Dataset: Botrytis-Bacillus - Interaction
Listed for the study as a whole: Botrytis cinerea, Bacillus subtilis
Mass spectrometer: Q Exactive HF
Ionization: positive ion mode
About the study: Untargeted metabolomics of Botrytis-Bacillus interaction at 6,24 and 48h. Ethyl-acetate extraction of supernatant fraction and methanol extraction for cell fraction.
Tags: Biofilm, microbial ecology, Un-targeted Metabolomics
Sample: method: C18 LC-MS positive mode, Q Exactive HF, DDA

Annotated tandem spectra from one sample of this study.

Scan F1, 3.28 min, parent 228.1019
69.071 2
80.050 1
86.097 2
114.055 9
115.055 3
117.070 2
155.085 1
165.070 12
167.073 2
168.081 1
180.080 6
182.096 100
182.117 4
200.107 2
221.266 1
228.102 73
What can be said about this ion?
Ion formula C14H14NO2+; adduct and structure open.
Fragment ions: 114.055: C5H8NO2+ | 165.070: C13H9+ | 180.080: C13H10N+ | 182.096: C13H12N+ | 228.102: C14H14NO2+ (precursor)

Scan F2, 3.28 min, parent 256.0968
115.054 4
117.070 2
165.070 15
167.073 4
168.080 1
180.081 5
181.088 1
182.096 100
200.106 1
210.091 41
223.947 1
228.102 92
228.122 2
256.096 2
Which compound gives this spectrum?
Ion C15H14NO3+, likely [M+H]+ of C15H13NO3; structure open.
Candidates for C15H13NO3 [M+H]+, with the chance of each: O=Cc1ccc2n1C(Cc1ccccc1)C(=O)OC2, p=0.31 | none of these, p=0.69
Fragment ions: 165.070: C13H9+ | 180.081: C13H10N+ | 182.096: C13H12N+ | 210.091: C14H12NO+ | 228.102: C14H14NO2+ | 256.096: C15H14NO3+ (precursor)

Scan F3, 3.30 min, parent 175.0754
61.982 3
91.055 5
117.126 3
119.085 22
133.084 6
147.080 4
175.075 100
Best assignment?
Ion formula C11H11O2+; adduct and structure open.
Fragment ions: 91.055: C7H7+ | 119.085: C9H11+ | 147.080: C10H11O+ | 175.075: C11H11O2+ (precursor)
